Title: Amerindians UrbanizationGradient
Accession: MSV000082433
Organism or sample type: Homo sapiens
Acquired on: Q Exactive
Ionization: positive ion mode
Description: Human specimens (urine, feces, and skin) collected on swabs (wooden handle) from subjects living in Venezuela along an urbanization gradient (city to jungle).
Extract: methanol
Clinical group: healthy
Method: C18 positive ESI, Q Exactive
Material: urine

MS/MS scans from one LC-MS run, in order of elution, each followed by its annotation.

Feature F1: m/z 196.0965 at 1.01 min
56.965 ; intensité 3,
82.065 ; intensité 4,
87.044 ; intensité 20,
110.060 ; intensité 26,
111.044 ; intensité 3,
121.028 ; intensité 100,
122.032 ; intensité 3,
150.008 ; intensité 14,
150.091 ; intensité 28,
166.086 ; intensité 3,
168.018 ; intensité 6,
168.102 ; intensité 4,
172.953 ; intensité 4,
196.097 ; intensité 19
Peaks explained: 150.091 C9H12NO+, 121.028 C7H5O2+, 110.060 C6H8NO+, 87.044 C4H7O2+. Ion C10H14NO3+, likely [M+H]+ of C10H13NO3; structure open. Confidence 0.87.

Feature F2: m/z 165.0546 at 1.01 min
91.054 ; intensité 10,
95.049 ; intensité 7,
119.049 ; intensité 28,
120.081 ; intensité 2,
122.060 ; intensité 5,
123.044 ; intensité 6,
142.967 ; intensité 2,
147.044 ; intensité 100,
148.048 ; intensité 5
Main product ions: 147.044 C9H7O2+, 123.044 C7H7O2+, 119.049 C8H7O+, 95.049 C6H7O+, 91.054 C7H7+. The ion is C9H9O3+. Possibly formed in the source. Confidence 1.00.

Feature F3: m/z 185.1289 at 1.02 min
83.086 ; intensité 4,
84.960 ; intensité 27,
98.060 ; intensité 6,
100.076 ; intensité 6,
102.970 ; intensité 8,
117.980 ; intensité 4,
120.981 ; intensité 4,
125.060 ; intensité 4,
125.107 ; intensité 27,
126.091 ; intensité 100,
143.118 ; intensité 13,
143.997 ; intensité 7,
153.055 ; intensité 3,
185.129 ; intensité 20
Fragment formulas: 143.118 C7H15N2O+, 126.091 C7H12NO+, 125.107 C7H13N2+, 100.076 C5H10NO+. Ion C9H17N2O2+, likely [M+H]+ of C9H16N2O2; structure open. Confidence 0.92.
Structure candidates for C9H16N2O2 [M+H]+, most likely first: N-[3-(2-oxopyrrolidin-1-yl)propyl]acetamide, CC(=O)NCCCN1CCCC1=O (49%); other (51%)

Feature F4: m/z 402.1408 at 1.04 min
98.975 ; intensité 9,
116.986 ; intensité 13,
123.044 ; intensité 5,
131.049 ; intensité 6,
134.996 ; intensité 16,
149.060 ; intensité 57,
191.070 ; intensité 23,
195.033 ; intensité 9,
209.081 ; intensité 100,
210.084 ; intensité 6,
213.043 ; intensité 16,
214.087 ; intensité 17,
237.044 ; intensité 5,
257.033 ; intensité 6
Peaks explained: 214.087 C13H12NO2+, 209.081 C11H13O4+, 191.070 C11H11O3+, 149.060 C9H9O2+, 131.049 C9H7O+, 123.044 C7H7O2+. Ion C17H24NO10+, likely [M+NH4]+ of C17H20O10; structure open. Confidence 0.94.
Structure candidates for C17H20O10 [M+NH4]+, most likely first: O=C1CCC(Cc2ccc(O)c(OC3OC(C(=O)O)C(O)C(O)C3O)c2)O1 (18%); O=C1CCC(Cc2ccc(OC3OC(C(=O)O)C(O)C(O)C3O)c(O)c2)O1 (10%); other (72%)

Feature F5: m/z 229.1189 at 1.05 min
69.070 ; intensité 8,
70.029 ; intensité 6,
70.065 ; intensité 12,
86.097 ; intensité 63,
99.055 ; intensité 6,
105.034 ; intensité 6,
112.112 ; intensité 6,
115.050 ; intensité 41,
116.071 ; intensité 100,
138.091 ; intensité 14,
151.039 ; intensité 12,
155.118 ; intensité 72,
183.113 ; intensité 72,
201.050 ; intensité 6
Peaks explained: 183.113 C9H15N2O2+, 155.118 C8H15N2O+, 116.071 C5H10NO2+. Ion C10H17N2O4+, likely [M+H]+ of C10H16N2O4; structure open. Class: Carboxylic acids and derivatives. Confidence 0.95.

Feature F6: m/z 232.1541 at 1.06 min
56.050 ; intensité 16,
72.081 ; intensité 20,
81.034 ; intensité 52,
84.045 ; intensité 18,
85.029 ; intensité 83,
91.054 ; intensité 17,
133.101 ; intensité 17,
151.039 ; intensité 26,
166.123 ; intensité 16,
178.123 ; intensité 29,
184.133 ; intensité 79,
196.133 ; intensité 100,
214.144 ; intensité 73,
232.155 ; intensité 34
Assigned ions: 214.144 C11H20NO3+, 196.133 C11H18NO2+, 184.133 C10H18NO2+, 85.029 C4H5O2+. [M+H]+ of CAR 4:0, C11H21NO4 (rule-based lipid annotation). Branching and the place of the chain on the backbone are not determined.

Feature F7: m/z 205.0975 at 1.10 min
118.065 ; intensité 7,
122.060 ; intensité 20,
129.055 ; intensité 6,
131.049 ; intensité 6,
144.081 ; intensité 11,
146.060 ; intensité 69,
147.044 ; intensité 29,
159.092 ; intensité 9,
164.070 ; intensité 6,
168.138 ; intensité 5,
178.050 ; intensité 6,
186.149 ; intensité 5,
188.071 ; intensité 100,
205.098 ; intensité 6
Fragments: 188.071 C11H10NO2+, 159.092 C10H11N2+, 146.060 C9H8NO+, 144.081 C10H10N+, 118.065 C8H8N+. Formula C11H12N2O2, ion [M+H]+. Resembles Tryptophan (NC(Cc1c[nH]c2ccccc12)C(=O)O) but not peak for peak; possibly an isomer. Could also be O=C(O)CNCc1c[nH]c2ccccc12.

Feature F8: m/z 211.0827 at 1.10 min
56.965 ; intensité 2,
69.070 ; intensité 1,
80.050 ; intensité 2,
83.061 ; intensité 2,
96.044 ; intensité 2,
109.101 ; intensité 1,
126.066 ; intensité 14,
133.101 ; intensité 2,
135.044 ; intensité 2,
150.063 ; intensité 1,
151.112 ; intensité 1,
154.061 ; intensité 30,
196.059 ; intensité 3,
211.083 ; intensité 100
Main product ions: 154.061 C6H8N3O2+, 126.066 C5H8N3O+. Ion C8H11N4O3+, likely [M+H]+ of C8H10N4O3; structure open. Confidence 0.96.
Structure candidates for C8H10N4O3 [M+H]+, most likely first: 1,3,7-trimethyluric acid, Cn1c(=O)c2c(nc(O)n2C)n(C)c1=O (27%); 1,7,9-trimethyl-3H-purine-2,6,8-trione, Cn1c(=O)[nH]c2c(c1=O)n(C)c(=O)n2C (15%); 1,3,9-trimethyluric acid, Cn1c(=O)c2[nH]c(=O)n(C)c2n(C)c1=O (7%); other (51%)
